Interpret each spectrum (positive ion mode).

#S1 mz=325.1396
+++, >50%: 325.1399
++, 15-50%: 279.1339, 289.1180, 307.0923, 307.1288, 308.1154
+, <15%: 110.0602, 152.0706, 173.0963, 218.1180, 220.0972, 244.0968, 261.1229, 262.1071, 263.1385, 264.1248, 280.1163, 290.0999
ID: Ion formula C15H21N2O6+; adduct and structure open. RT 2.1 min.
Annotated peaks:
110.0602: C6H8NO+
152.0706: C8H10NO2+ (C7H11NO4 lost)
173.0963: C12H13O+ (C3H8N2O5 lost)
218.1180: C13H16NO2+ (C2H5NO4 lost)
220.0972: C12H14NO3+ (C3H7NO3 lost)
244.0968: C14H14NO3+ (CH7NO3 lost)
261.1229: C14H17N2O3+ (CH2O2 + H2O lost)
262.1071: C14H16NO4+ (CH5NO2 lost)
263.1385: C14H19N2O3+ (CH2O3 lost)
279.1339: C14H19N2O4+ (CH2O2 lost)
289.1180: C15H17N2O4+ (2 H2O lost)
307.1288: C15H19N2O5+ (H2O lost)
325.1399: C15H21N2O6+ precursor

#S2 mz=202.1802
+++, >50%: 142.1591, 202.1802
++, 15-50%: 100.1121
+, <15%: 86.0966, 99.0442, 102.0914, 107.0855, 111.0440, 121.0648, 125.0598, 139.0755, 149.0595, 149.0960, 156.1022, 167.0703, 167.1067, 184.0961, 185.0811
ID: Ion C11H24NO2+, likely [M+H]+ of C11H23NO2; structure open. RT 2.1 min.
Annotated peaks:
86.0966: C5H12N+ (C6H12O2 lost)
100.1121: C6H14N+ (C5H10O2 lost)
102.0914: C5H12NO+ (C6H12O lost)
107.0855: C8H11+ (C3H13NO2 lost)
142.1591: C9H20N+ (C2H4O2 lost)
202.1802: C11H24NO2+ precursor

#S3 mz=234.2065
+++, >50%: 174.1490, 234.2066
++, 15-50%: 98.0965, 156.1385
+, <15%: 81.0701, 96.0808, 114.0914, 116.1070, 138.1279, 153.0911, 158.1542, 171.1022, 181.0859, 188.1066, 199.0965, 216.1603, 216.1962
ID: Ion formula C12H28NO3+; adduct and structure open. Likely class: Organooxygen compounds. RT 2.1 min.
Annotated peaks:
98.0965: C6H12N+ (C6H16O3 lost)
114.0914: C6H12NO+ (C6H16O2 lost)
116.1070: C6H14NO+ (C6H14O2 lost)
156.1385: C9H18NO+ (C3H10O2 lost)
174.1490: C9H20NO2+ (C3H8O lost)
216.1962: C12H26NO2+ (H2O lost)
234.2066: C12H28NO3+ precursor

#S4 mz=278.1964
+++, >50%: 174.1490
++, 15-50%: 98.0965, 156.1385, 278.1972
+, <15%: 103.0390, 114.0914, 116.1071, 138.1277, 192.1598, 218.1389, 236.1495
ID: Ion formula C13H28NO5+; adduct and structure open. Likely class: Carboxylic acids and derivatives. RT 2.1 min.
Annotated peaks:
98.0965: C6H12N+ (C7H16O5 lost)
103.0390: C4H7O3+ (C9H21NO2 lost)
114.0914: C6H12NO+ (C7H16O4 lost)
116.1071: C6H14NO+ (C7H14O4 lost)
156.1385: C9H18NO+ (C4H10O4 lost)
174.1490: C9H20NO2+ (C4H8O3 lost)
236.1495: C10H22NO5+ (C3H6 lost)
278.1972: C13H28NO5+ precursor

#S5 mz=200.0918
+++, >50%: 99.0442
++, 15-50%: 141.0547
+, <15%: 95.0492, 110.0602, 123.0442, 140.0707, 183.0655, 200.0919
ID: Ion formula C9H14NO4+; adduct and structure open. RT 2.1 min.
Annotated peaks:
99.0442: C5H7O2+ (C4H7NO2 lost)
110.0602: C6H8NO+ (C3H6O3 lost)
123.0442: C7H7O2+ (C2H7NO2 lost)
140.0707: C7H10NO2+ (C2H4O2 lost)
141.0547: C7H9O3+ (C2H5NO lost)
200.0919: C9H14NO4+ precursor

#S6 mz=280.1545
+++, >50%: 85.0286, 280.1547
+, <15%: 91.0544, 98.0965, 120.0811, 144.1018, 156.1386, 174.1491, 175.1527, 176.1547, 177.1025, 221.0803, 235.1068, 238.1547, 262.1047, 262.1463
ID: Ion formula C15H22NO4+; adduct and structure open. RT 2.1 min.
Annotated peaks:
85.0286: C4H5O2+ (C11H17NO2 lost)
91.0544: C7H7+ (C8H15NO4 lost)
98.0965: C6H12N+ (C9H10O4 lost)
120.0811: C8H10N+ (C7H12O4 lost)
156.1386: C9H18NO+ (C6H4O3 lost)
221.0803: C12H13O4+ (C3H9N lost)
280.1547: C15H22NO4+ precursor

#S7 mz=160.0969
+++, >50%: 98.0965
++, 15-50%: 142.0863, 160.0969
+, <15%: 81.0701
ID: Ion formula C7H14NO3+; adduct and structure open. RT 2.1 min.
Annotated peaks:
98.0965: C6H12N+ (CH2O3 lost)
142.0863: C7H12NO2+ (H2O lost)
160.0969: C7H14NO3+ precursor

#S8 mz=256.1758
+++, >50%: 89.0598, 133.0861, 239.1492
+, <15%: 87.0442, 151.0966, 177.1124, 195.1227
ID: C10H22O6, seen as [M+NH4]+; assigned to pentaethylene glycol, OCCOCCOCCOCCOCCO. RT 2.1 min.
Ranked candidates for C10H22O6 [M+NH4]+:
pentaethylene glycol, OCCOCCOCCOCCOCCO 91%
not listed 9%
Annotated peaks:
89.0598: C4H9O2+ (piece *CCOCCO)
133.0861: C6H13O3+ (piece *CCOCCOCCO)
151.0966: C6H15O4+ (piece *OCCOCCOCCO)
177.1124: C8H17O4+ (piece *CCOCCOCCOCCO)
195.1227: C8H19O5+ (piece *OCCOCCOCCOCCO)
239.1492: C10H23O6+ (NH3 lost)

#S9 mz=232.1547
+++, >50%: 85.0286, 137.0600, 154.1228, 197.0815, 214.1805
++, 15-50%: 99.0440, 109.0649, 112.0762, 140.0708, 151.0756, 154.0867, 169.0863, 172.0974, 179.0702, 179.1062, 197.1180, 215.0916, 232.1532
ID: [M+H]+ of CAR 4:0, C11H21NO4 (rule-based lipid annotation). RT 2.2 min.
Annotated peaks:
85.0286: C4H5O2+ (C7H17NO2 lost)
99.0440: C5H7O2+ (C6H15NO2 lost)
109.0649: C7H9O+ (C4H13NO3 lost)
112.0762: C6H10NO+ (C5H12O3 lost)
137.0600: C8H9O2+ (C3H13NO2 lost)
151.0756: C9H11O2+ (C2H11NO2 lost)
154.0867: C8H12NO2+ (C3H10O2 lost)
154.1228: C9H16NO+ (C2H6O3 lost)
169.0863: C9H13O3+ (C2H9NO lost)
172.0974: C8H14NO3+ (C3H8O lost)
179.1062: C11H15O2+ (2 H2O + NH3 lost)
197.1180: C11H17O3+ (H2O + NH3 lost)
232.1532: C11H22NO4+ precursor

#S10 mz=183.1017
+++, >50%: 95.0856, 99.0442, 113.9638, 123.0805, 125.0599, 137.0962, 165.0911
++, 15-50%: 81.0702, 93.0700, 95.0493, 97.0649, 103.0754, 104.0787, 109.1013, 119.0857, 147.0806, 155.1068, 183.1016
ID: Ion formula C10H15O3+; adduct and structure open. RT 2.2 min.
Annotated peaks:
81.0702: C6H9+ (C4H6O3 lost)
93.0700: C7H9+ (C3H6O3 lost)
95.0493: C6H7O+ (C4H8O2 lost)
95.0856: C7H11+ (C3H4O3 lost)
97.0649: C6H9O+ (C4H6O2 lost)
99.0442: C5H7O2+ (C5H8O lost)
103.0754: C5H11O2+ (C5H4O lost)
109.1013: C8H13+ (C2H2O3 lost)
119.0857: C9H11+ (CH2O2 + H2O lost)
123.0805: C8H11O+ (C2H4O2 lost)
125.0599: C7H9O2+ (C3H6O lost)
137.0962: C9H13O+ (CH2O2 lost)
147.0806: C10H11O+ (2 H2O lost)
155.1068: C9H15O2+ (CO lost)
165.0911: C10H13O2+ (H2O lost)
183.1016: C10H15O3+ precursor

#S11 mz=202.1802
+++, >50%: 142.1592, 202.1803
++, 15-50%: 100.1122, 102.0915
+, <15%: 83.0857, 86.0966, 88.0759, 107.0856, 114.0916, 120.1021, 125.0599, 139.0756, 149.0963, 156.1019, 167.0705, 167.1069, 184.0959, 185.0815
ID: Ion C11H24NO2+, likely [M+H]+ of C11H23NO2; structure open. RT 2.2 min.
Annotated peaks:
86.0966: C5H12N+ (C6H12O2 lost)
88.0759: C4H10NO+ (C7H14O lost)
100.1122: C6H14N+ (C5H10O2 lost)
102.0915: C5H12NO+ (C6H12O lost)
142.1592: C9H20N+ (C2H4O2 lost)
202.1803: C11H24NO2+ precursor

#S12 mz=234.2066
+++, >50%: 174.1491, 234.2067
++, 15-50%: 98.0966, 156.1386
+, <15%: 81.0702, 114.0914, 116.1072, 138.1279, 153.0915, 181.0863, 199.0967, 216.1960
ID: Ion formula C12H28NO3+; adduct and structure open. Likely class: Organooxygen compounds. RT 2.2 min.
Annotated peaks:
98.0966: C6H12N+ (C6H16O3 lost)
114.0914: C6H12NO+ (C6H16O2 lost)
116.1072: C6H14NO+ (C6H14O2 lost)
156.1386: C9H18NO+ (C3H10O2 lost)
174.1491: C9H20NO2+ (C3H8O lost)
234.2067: C12H28NO3+ precursor

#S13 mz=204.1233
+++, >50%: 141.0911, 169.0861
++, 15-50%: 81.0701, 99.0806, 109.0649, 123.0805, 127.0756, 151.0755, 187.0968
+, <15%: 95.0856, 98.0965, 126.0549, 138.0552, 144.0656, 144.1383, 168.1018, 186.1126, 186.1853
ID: Ion formula C9H18NO4+; adduct and structure open. RT 2.2 min.
Annotated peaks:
81.0701: C6H9+ (C3H9NO4 lost)
95.0856: C7H11+ (C2H7NO4 lost)
99.0806: C6H11O+ (C3H7NO3 lost)
109.0649: C7H9O+ (C2H9NO3 lost)
123.0805: C8H11O+ (CH7NO3 lost)
127.0756: C7H11O2+ (C2H7NO2 lost)
141.0911: C8H13O2+ (CH5NO2 lost)
151.0755: C9H11O2+ (2 H2O + NH3 lost)
168.1018: C9H14NO2+ (2 H2O lost)
169.0861: C9H13O3+ (H2O + NH3 lost)
186.1126: C9H16NO3+ (H2O lost)
187.0968: C9H15O4+ (NH3 lost)

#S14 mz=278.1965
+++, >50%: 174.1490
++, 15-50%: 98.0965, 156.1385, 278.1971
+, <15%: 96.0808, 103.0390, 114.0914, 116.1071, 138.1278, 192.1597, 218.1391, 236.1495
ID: Ion formula C13H28NO5+; adduct and structure open. RT 2.2 min.
Annotated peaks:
98.0965: C6H12N+ (C7H16O5 lost)
103.0390: C4H7O3+ (C9H21NO2 lost)
114.0914: C6H12NO+ (C7H16O4 lost)
116.1071: C6H14NO+ (C7H14O4 lost)
156.1385: C9H18NO+ (C4H10O4 lost)
174.1490: C9H20NO2+ (C4H8O3 lost)
236.1495: C10H22NO5+ (C3H6 lost)
278.1971: C13H28NO5+ precursor

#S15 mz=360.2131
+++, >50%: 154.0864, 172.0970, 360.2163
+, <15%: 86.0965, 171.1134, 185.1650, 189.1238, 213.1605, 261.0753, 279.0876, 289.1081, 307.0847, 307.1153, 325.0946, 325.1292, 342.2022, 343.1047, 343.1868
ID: Unknown. RT 2.2 min.

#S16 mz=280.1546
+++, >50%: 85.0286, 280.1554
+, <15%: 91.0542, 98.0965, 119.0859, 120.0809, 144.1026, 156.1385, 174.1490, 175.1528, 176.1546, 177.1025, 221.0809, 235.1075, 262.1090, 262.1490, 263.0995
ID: Ion formula C15H22NO4+; adduct and structure open. RT 2.2 min.
Annotated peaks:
85.0286: C4H5O2+ (C11H17NO2 lost)
91.0542: C7H7+ (C8H15NO4 lost)
120.0809: C8H10N+ (C7H12O4 lost)
144.1026: C7H14NO2+ (C8H8O2 lost)
156.1385: C9H18NO+ (C6H4O3 lost)
221.0809: C12H13O4+ (C3H9N lost)
280.1554: C15H22NO4+ precursor

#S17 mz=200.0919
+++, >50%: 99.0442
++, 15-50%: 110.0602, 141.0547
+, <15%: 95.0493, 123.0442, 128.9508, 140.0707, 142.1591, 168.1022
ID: Ion formula C9H14NO4+; adduct and structure open. RT 2.2 min.
Annotated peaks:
99.0442: C5H7O2+ (C4H7NO2 lost)
110.0602: C6H8NO+ (C3H6O3 lost)
123.0442: C7H7O2+ (C2H7NO2 lost)
140.0707: C7H10NO2+ (C2H4O2 lost)
141.0547: C7H9O3+ (C2H5NO lost)

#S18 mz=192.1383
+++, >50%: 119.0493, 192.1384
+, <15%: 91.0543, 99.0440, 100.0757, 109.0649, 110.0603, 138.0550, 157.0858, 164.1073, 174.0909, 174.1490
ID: Ion formula C12H18NO+; adduct and structure open. RT 2.2 min.
Annotated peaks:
100.0757: C5H10NO+ (C7H8 lost)
119.0493: C8H7O+ (C4H11N lost)
192.1384: C12H18NO+ precursor

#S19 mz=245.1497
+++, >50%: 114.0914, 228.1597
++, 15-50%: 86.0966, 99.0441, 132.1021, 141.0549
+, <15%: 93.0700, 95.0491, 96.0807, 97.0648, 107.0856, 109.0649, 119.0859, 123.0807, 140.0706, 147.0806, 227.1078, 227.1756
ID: Ion formula C11H21N2O4+; adduct and structure open. RT 2.2 min.
Annotated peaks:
86.0966: C5H12N+ (C6H9NO4 lost)
93.0700: C7H9+ (C4H12N2O4 lost)
95.0491: C6H7O+ (C5H14N2O3 lost)
96.0807: C6H10N+ (C5H11NO4 lost)
97.0648: C6H9O+ (C5H12N2O3 lost)
99.0441: C5H7O2+ (C6H14N2O2 lost)
107.0856: C8H11+ (C3H10N2O4 lost)
109.0649: C7H9O+ (C4H12N2O3 lost)
114.0914: C6H12NO+ (C5H9NO3 lost)
119.0859: C9H11+ (C2H10N2O4 lost)
123.0807: C8H11O+ (C3H10N2O3 lost)
132.1021: C6H14NO2+ (C5H7NO2 lost)
140.0706: C7H10NO2+ (C4H11NO2 lost)
141.0549: C7H9O3+ (C4H12N2O lost)
147.0806: C10H11O+ (CH10N2O3 lost)

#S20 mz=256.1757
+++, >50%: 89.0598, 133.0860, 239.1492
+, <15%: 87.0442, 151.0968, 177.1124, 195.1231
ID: C10H22O6, seen as [M+NH4]+; assigned to pentaethylene glycol, OCCOCCOCCOCCOCCO. RT 2.2 min.
Ranked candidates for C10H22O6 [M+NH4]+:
pentaethylene glycol, OCCOCCOCCOCCOCCO 91%
not listed 9%
Annotated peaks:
89.0598: C4H9O2+ (piece *CCOCCO)
133.0860: C6H13O3+ (piece *CCOCCOCCO)
151.0968: C6H15O4+ (piece *OCCOCCOCCO)
177.1124: C8H17O4+ (piece *CCOCCOCCOCCO)
195.1231: C8H19O5+ (piece *OCCOCCOCCOCCO)
239.1492: C10H23O6+ (NH3 lost)

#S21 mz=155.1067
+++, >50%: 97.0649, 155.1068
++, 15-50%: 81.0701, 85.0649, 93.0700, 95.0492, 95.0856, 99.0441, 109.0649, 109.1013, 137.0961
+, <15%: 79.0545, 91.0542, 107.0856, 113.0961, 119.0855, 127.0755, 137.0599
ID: Ion formula C9H15O2+; adduct and structure open. RT 2.3 min.
Annotated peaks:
79.0545: C6H7+ (C3H8O2 lost)
81.0701: C6H9+ (C3H6O2 lost)
85.0649: C5H9O+ (C4H6O lost)
91.0542: C7H7+ (C2H8O2 lost)
93.0700: C7H9+ (C2H6O2 lost)
95.0492: C6H7O+ (C3H8O lost)
95.0856: C7H11+ (C2H4O2 lost)
97.0649: C6H9O+ (C3H6O lost)
99.0441: C5H7O2+ (C4H8 lost)
107.0856: C8H11+ (CH4O2 lost)
109.0649: C7H9O+ (C2H6O lost)
109.1013: C8H13+ (CH2O2 lost)
113.0961: C7H13O+ (C2H2O lost)
119.0855: C9H11+ (2 H2O lost)
127.0755: C7H11O2+ (C2H4 lost)
137.0961: C9H13O+ (H2O lost)
155.1068: C9H15O2+ precursor

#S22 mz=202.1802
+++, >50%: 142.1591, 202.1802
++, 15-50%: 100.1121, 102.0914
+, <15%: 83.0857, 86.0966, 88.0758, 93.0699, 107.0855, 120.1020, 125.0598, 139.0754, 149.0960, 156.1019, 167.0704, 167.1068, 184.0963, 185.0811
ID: Ion C11H24NO2+, likely [M+H]+ of C11H23NO2; structure open. RT 2.3 min.
Annotated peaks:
86.0966: C5H12N+ (C6H12O2 lost)
88.0758: C4H10NO+ (C7H14O lost)
100.1121: C6H14N+ (C5H10O2 lost)
102.0914: C5H12NO+ (C6H12O lost)
142.1591: C9H20N+ (C2H4O2 lost)
202.1802: C11H24NO2+ precursor

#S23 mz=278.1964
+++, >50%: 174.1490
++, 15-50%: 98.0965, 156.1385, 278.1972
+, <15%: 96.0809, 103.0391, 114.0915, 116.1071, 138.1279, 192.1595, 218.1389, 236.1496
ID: Ion formula C13H28NO5+; adduct and structure open. Likely class: Carboxylic acids and derivatives. RT 2.3 min.
Annotated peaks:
98.0965: C6H12N+ (C7H16O5 lost)
103.0391: C4H7O3+ (C9H21NO2 lost)
114.0915: C6H12NO+ (C7H16O4 lost)
116.1071: C6H14NO+ (C7H14O4 lost)
156.1385: C9H18NO+ (C4H10O4 lost)
174.1490: C9H20NO2+ (C4H8O3 lost)
236.1496: C10H22NO5+ (C3H6 lost)
278.1972: C13H28NO5+ precursor

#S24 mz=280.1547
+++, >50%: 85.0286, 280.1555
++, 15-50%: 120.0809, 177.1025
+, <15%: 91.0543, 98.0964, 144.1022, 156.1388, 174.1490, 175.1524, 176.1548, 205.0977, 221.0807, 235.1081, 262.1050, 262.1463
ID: Ion formula C15H22NO4+; adduct and structure open. RT 2.3 min.
Annotated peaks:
85.0286: C4H5O2+ (C11H17NO2 lost)
91.0543: C7H7+ (C8H15NO4 lost)
98.0964: C6H12N+ (C9H10O4 lost)
120.0809: C8H10N+ (C7H12O4 lost)
144.1022: C7H14NO2+ (C8H8O2 lost)
156.1388: C9H18NO+ (C6H4O3 lost)
221.0807: C12H13O4+ (C3H9N lost)
280.1555: C15H22NO4+ precursor

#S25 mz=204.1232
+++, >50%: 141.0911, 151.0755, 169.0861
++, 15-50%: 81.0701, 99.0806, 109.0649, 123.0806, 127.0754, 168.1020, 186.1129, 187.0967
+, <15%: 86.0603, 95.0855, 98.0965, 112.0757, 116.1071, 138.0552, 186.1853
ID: Ion formula C9H18NO4+; adduct and structure open. RT 2.3 min.
Annotated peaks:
81.0701: C6H9+ (C3H9NO4 lost)
95.0855: C7H11+ (C2H7NO4 lost)
99.0806: C6H11O+ (C3H7NO3 lost)
109.0649: C7H9O+ (C2H9NO3 lost)
123.0806: C8H11O+ (CH7NO3 lost)
127.0754: C7H11O2+ (C2H7NO2 lost)
141.0911: C8H13O2+ (CH5NO2 lost)
151.0755: C9H11O2+ (2 H2O + NH3 lost)
168.1020: C9H14NO2+ (2 H2O lost)
169.0861: C9H13O3+ (H2O + NH3 lost)
186.1129: C9H16NO3+ (H2O lost)
187.0967: C9H15O4+ (NH3 lost)

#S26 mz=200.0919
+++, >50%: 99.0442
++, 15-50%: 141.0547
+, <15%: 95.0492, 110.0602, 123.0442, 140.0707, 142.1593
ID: Ion formula C9H14NO4+; adduct and structure open. RT 2.3 min.
Annotated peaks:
95.0492: C6H7O+ (C3H7NO3 lost)
99.0442: C5H7O2+ (C4H7NO2 lost)
123.0442: C7H7O2+ (C2H7NO2 lost)
140.0707: C7H10NO2+ (C2H4O2 lost)
141.0547: C7H9O3+ (C2H5NO lost)

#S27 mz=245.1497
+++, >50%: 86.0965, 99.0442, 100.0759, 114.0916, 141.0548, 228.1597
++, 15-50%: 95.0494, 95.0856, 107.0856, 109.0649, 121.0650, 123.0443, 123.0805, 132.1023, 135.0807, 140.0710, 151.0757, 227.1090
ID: Ion formula C11H21N2O4+; adduct and structure open. RT 2.3 min.
Annotated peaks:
86.0965: C5H12N+ (C6H9NO4 lost)
95.0494: C6H7O+ (C5H14N2O3 lost)
95.0856: C7H11+ (C4H10N2O4 lost)
99.0442: C5H7O2+ (C6H14N2O2 lost)
100.0759: C5H10NO+ (C6H11NO3 lost)
107.0856: C8H11+ (C3H10N2O4 lost)
109.0649: C7H9O+ (C4H12N2O3 lost)
114.0916: C6H12NO+ (C5H9NO3 lost)
121.0650: C8H9O+ (C3H12N2O3 lost)
123.0443: C7H7O2+ (C4H14N2O2 lost)
123.0805: C8H11O+ (C3H10N2O3 lost)
132.1023: C6H14NO2+ (C5H7NO2 lost)
135.0807: C9H11O+ (C2H10N2O3 lost)
140.0710: C7H10NO2+ (C4H11NO2 lost)
141.0548: C7H9O3+ (C4H12N2O lost)
151.0757: C9H11O2+ (C2H10N2O2 lost)

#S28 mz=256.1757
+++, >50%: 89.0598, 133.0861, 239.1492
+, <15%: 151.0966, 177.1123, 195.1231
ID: C10H22O6, seen as [M+NH4]+; assigned to pentaethylene glycol, OCCOCCOCCOCCOCCO. RT 2.3 min.
Ranked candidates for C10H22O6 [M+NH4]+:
pentaethylene glycol, OCCOCCOCCOCCOCCO 91%
not listed 9%
Annotated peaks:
89.0598: C4H9O2+ (piece *CCOCCO)
133.0861: C6H13O3+ (piece *CCOCCOCCO)
151.0966: C6H15O4+ (piece *OCCOCCOCCO)
177.1123: C8H17O4+ (piece *CCOCCOCCOCCO)
195.1231: C8H19O5+ (piece *OCCOCCOCCOCCO)
239.1492: C10H23O6+ (NH3 lost)

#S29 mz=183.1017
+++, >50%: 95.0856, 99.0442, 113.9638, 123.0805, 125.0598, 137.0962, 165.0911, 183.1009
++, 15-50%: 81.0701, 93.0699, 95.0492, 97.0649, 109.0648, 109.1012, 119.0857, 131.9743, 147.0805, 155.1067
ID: Ion formula C10H15O3+; adduct and structure open. RT 2.4 min.
Annotated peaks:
81.0701: C6H9+ (C4H6O3 lost)
93.0699: C7H9+ (C3H6O3 lost)
95.0492: C6H7O+ (C4H8O2 lost)
95.0856: C7H11+ (C3H4O3 lost)
97.0649: C6H9O+ (C4H6O2 lost)
99.0442: C5H7O2+ (C5H8O lost)
109.0648: C7H9O+ (C3H6O2 lost)
109.1012: C8H13+ (C2H2O3 lost)
119.0857: C9H11+ (CH2O2 + H2O lost)
123.0805: C8H11O+ (C2H4O2 lost)
125.0598: C7H9O2+ (C3H6O lost)
137.0962: C9H13O+ (CH2O2 lost)
147.0805: C10H11O+ (2 H2O lost)
155.1067: C9H15O2+ (CO lost)
165.0911: C10H13O2+ (H2O lost)
183.1009: C10H15O3+ precursor

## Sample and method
Source given for the study: environmental samples
Mass spectrometer: Q Exactive
Study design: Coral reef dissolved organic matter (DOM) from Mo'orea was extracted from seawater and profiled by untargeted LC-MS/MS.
Material: seawater DOM (PPL extract)
Setting: coral reef, Mo'orea
Method: Q Exactive LC-MS/MS, PPL extract
Title: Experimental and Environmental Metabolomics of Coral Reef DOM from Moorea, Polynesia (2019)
